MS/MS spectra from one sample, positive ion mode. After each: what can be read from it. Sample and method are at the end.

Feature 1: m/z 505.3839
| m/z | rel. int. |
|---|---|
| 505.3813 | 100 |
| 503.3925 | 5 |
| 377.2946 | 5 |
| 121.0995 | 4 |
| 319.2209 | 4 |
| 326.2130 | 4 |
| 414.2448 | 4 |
No annotation. It comes off at 10.4 min.

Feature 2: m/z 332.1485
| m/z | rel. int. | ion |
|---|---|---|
| 105.0334 | 100 | C7H5O+ benzoyl |
| 149.0598 | 95 | C9H9O2+ |
| 150.0624 | 12 |  |
| 106.0369 | 9 |  |
| 151.0640 | 5 |  |
| 225.0785 | 3 |  |
| 119.0841 | 2 |  |
| 135.1140 | 2 |  |
| 243.1731 | 2 |  |
[M+NH4]+ of C18H18O5: Diethylene glycol dibenzoate, O=C(OCCOCCOC(=O)c1ccccc1)c1ccccc1. Class: Benzene and substituted derivatives. Estimated probability 0.94. It comes off at 8.4 min.
Structure candidates for C18H18O5 [M+NH4]+, most likely first: Diethylene glycol dibenzoate, O=C(OCCOCCOC(=O)c1ccccc1)c1ccccc1, p=0.94 | none of these, p=0.06

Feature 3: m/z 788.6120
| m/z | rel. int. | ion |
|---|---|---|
| 184.0727 | 100 | C5H15NO4P+ |
| 185.0781 | 9 |  |
| 311.2904 | 8 |  |
| 786.6126 | 6 |  |
| 757.5283 | 5 |  |
| 788.6193 | 5 |  |
| 649.5120 | 5 | C36H74O7P+ |
| 785.5715 | 5 |  |
| 605.5487 | 4 | C39H73O4+ |
| 758.0348 | 4 |  |
| 104.1095 | 3 |  |
| 772.5815 | 3 |  |
| 714.0220 | 3 |  |
| 98.9854 | 3 |  |
| 387.2779 | 3 |  |
| 529.1509 | 3 |  |
| 455.2829 | 3 |  |
| 275.2781 | 3 |  |
PC 36:1, C44H86NO8P, [M+H]+; phosphatidylcholine by its class-specific fragments. It comes off at 9.5 min.

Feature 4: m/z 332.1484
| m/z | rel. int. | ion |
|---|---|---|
| 149.0592 | 100 | C9H9O2+ |
| 105.0335 | 42 | C7H5O+ benzoyl |
| 150.0656 | 15 |  |
| 202.0832 | 3 |  |
| 234.1873 | 3 |  |
| 91.0547 | 3 |  |
| 106.0336 | 3 |  |
| 174.9523 | 2 |  |
[M+NH4]+ of C18H18O5: Diethylene glycol dibenzoate, O=C(OCCOCCOC(=O)c1ccccc1)c1ccccc1. Class: Benzene and substituted derivatives. Estimated probability 0.96. It comes off at 8.7 min.
Structure candidates for C18H18O5 [M+NH4]+, most likely first: Diethylene glycol dibenzoate, O=C(OCCOCCOC(=O)c1ccccc1)c1ccccc1, p=0.96 | none of these, p=0.04

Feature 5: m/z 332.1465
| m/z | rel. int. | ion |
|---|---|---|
| 149.0587 | 100 | C9H9O2+ |
| 105.0337 | 63 | C7H5O+ benzoyl |
| 150.0620 | 12 |  |
| 77.0371 | 5 |  |
| 272.1804 | 3 |  |
[M+NH4]+ of C18H18O5: Diethylene glycol dibenzoate, O=C(OCCOCCOC(=O)c1ccccc1)c1ccccc1. Class: Benzene and substituted derivatives. Estimated probability 0.97. It comes off at 12.4 min.
Structure candidates for C18H18O5 [M+NH4]+, most likely first: Diethylene glycol dibenzoate, O=C(OCCOCCOC(=O)c1ccccc1)c1ccccc1, p=0.97 | none of these, p=0.03

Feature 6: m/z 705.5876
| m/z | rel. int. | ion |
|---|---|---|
| 184.0725 | 100 | C5H15NO4P+ |
| 365.1334 | 98 |  |
| 366.1376 | 18 |  |
| 124.9980 | 7 | C4HN2O3+ |
| 185.0765 | 6 |  |
| 186.0782 | 5 |  |
| 703.4828 | 4 |  |
| 243.0970 | 4 |  |
| 703.4432 | 3 |  |
| 391.2877 | 3 |  |
| 184.1376 | 3 |  |
| 164.0753 | 3 |  |
| 389.2536 | 2 |  |
| 703.3875 | 2 |  |
| 397.2291 | 2 |  |
| 163.1111 | 2 |  |
| 393.3336 | 2 |  |
| 524.4380 | 2 |  |
sphingomyelin; SM 34:0;O2; C39H81N2O6P; [M+H]+. It comes off at 8.2 min.

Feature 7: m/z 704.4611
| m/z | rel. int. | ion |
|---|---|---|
| 315.0344 | 100 |  |
| 184.0718 | 82 | C5H15NO4P+ |
| 297.0238 | 77 |  |
| 447.2888 | 42 | C26H42NO3P+• |
| 233.1796 | 36 |  |
| 679.4595 | 34 |  |
| 365.1301 | 30 |  |
| 701.5067 | 27 |  |
| 621.4198 | 26 |  |
| 157.1196 | 24 |  |
| 117.0918 | 24 |  |
| 389.2483 | 23 |  |
| 175.1348 | 21 | C12H17N+• |
| 563.3797 | 20 |  |
| 115.0693 | 17 |  |
| 251.0188 | 17 |  |
| 221.0105 | 16 |  |
| 427.1743 | 16 | C20H30NO7P+• |
ether phosphatidylcholine; PC O-32:8; C40H66NO7P; [M+H]+. It comes off at 9.8 min.

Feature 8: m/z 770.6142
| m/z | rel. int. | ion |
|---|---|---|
| 262.2522 | 100 | C18H32N+ |
| 572.5381 | 49 | C38H70NO2+ |
| 590.5505 | 37 | C38H72NO3+ |
| 263.2515 | 18 |  |
| 573.5389 | 15 |  |
| 184.0723 | 15 | C9H12O4+• |
| 591.5510 | 14 |  |
| 704.6388 | 14 |  |
| 574.5508 | 13 |  |
| 767.6036 | 12 |  |
| 121.0998 | 12 | C9H13+ |
| 485.2828 | 11 |  |
| 768.5955 | 8 |  |
| 752.6055 | 8 |  |
| 745.1702 | 7 |  |
| 280.2642 | 6 |  |
| 195.0973 | 6 |  |
| 245.2247 | 6 | C18H29+ |
[M+H]+ of HexCer 38:2;O3, C44H83NO9. Estimated probability 0.93. It comes off at 11.9 min.

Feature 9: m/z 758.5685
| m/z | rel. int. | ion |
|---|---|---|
| 184.0717 | 100 | C9H12O4+• |
| 185.0812 | 9 | C9H13O4+ |
| 758.5712 | 9 | C42H81NO8P+ precursor |
| 755.5754 | 7 |  |
| 754.6106 | 7 |  |
| 445.2430 | 6 |  |
| 580.5276 | 5 | C36H70NO4+ |
| 756.5488 | 4 |  |
| 659.4809 | 4 | C40H68O5P+ loss of C2H13NO3 |
| 147.1188 | 4 |  |
| 755.5043 | 4 |  |
| 186.0700 | 4 |  |
| 298.2697 | 4 |  |
| 125.0965 | 4 |  |
| 580.6644 | 4 |  |
| 341.2442 | 4 |  |
| 291.2052 | 3 |  |
| 251.1765 | 3 |  |
phosphatidylcholine; PC 34:2; C42H80NO8P; [M+H]+. It comes off at 10.5 min.

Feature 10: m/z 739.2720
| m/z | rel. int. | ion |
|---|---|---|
| 381.1288 | 100 | C20H22NaO6+ |
| 382.1330 | 24 |  |
| 737.5049 | 13 |  |
| 737.2548 | 7 |  |
| 365.1240 | 3 |  |
| 395.1646 | 3 |  |
| 619.2234 | 2 |  |
Ion formula C40H44NaO12+; adduct and structure open. Estimated probability 0.95. It comes off at 6.2 min.

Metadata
Sample origin: Homo sapiens
Instrument: maXis
Study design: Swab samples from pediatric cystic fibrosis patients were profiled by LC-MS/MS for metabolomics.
This injection: method: maXis LC-MS/MS; clinical group: pediatric cystic fibrosis
Title: Pediatric CF samples
